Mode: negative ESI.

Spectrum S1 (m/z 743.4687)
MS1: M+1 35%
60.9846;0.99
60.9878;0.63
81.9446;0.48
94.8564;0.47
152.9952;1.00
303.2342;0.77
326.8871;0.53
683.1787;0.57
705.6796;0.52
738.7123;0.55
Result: Head-group and chain ions give phosphatidic acid: PA 20:4_20:4, C43H69O8P, [M-H]-. Eluted at 8.4 min.

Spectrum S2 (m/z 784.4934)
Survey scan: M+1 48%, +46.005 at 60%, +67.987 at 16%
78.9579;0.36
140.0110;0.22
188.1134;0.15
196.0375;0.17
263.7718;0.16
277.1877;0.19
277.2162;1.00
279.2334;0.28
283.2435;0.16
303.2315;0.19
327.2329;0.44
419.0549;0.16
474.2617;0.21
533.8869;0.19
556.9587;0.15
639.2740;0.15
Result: [M-H]- of PE 18:3_22:6, C45H72NO8P (rule-based lipid annotation). Eluted at 8.5 min.

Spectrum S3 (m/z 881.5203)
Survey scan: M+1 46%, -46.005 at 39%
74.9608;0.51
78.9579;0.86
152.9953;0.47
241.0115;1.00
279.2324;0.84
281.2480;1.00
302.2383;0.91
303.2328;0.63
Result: [M-H]- of PI 18:2_20:4, C47H79O13P (rule-based lipid annotation). Eluted at 8.5 min.

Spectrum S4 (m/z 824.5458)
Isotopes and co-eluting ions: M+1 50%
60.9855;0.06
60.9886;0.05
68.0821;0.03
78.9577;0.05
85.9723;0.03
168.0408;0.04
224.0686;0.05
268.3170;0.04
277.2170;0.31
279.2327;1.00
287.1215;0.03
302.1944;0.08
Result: Ion C45H79NO10P-, likely [M+HCOO]- of C44H78NO8P; structure open. Likely class: Glycerophospholipids. (p = 0.96). Eluted at 8.5 min.

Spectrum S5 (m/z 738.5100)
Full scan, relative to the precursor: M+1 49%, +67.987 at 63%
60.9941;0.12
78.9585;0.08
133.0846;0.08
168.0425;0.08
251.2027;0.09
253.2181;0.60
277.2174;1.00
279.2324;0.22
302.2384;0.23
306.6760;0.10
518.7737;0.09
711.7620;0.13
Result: Ion C41H73NO8P-, likely [M-H]- of C41H74NO8P; structure open. (p = 0.95). Eluted at 8.5 min.
Possible structures for C41H74NO8P [M-H]- (probability): CCC=CCC=CCC=CCCCCCCCC(=O)OC(COC(=O)CCCCCCCC=CCCCCCC)COP(=O)(O)OCCN(C)C: 23% | CCC=CCC=CCC=CCCCCCCCC(=O)OCC(COP(=O)(O)OCCN(C)C)OC(=O)CCCCCCCC=CCCCCCC: 16% | other: 61%

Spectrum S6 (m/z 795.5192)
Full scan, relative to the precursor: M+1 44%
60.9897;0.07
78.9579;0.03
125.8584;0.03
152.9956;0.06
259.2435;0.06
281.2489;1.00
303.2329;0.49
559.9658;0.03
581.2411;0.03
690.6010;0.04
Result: Fragments are those of a phosphatidylglycerol (or its isomer BMP). Mass fits PG 18:1_20:4, C44H77O10P, as [M-H]-. Eluted at 8.6 min.

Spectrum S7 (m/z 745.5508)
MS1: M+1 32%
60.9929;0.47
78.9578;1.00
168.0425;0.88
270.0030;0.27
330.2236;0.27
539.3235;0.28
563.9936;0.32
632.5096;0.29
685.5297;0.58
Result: Level 3: SM 34:2;O2 | C39H77N2O6P | [M+HCOO]-. Eluted at 8.8 min.

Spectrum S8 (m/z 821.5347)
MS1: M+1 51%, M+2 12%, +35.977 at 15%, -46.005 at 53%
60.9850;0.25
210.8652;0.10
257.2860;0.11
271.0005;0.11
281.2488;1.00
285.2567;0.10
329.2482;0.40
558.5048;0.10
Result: Ion formula C46H78O10P-; adduct and structure open. Likely class: Glycerophospholipids. (p = 1.00). Eluted at 8.9 min.

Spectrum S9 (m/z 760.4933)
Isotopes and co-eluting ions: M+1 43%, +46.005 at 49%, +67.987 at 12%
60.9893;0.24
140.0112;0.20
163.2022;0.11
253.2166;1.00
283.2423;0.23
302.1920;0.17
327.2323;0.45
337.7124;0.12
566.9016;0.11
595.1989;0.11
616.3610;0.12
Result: phosphatidylethanolamine; PE 16:1_22:6; C43H72NO8P; [M-H]-. Eluted at 8.9 min.

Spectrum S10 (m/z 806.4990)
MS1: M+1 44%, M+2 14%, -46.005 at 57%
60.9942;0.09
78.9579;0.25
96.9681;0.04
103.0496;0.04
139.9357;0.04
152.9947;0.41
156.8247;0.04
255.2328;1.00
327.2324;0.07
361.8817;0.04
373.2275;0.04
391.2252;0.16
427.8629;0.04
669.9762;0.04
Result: Ion formula C44H73NO10P-; adduct and structure open. This ion alone may not settle the call. (p = 0.93). Eluted at 9.1 min.

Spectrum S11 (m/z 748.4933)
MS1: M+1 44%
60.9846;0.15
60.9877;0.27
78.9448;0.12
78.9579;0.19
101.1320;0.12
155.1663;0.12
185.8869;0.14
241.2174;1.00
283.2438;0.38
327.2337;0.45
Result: Ion C42H71NO8P-, likely [M-H]- of C42H72NO8P; structure open. (p = 0.94). Eluted at 9.2 min.

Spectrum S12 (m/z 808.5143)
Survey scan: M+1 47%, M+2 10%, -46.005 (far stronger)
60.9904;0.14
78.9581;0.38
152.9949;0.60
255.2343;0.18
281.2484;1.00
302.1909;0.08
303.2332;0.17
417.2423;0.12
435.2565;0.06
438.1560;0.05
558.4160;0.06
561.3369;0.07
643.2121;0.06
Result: Ion formula C44H75NO10P-; adduct and structure open. Likely class: Glycerophospholipids. (p = 0.99). Eluted at 9.3 min.

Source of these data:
Organism or sample type: Mus musculus
Instrument: Thermo Q Exactive HF-X Orbitrap
Study design: Mice carrying the p53 K316P mutation, which shifts p53 toward the cytoplasm, show higher liver lipid levels. Liver lipidomics compared four wild type and four K316P mutant mice to probe the mechanism.
Method: reversed phase C18 lipidomics, positive/negative switching
Extract: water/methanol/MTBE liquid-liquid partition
Strain: C57BL/6J
Genotype: p53 K316P mutant
Material: liver
Dataset: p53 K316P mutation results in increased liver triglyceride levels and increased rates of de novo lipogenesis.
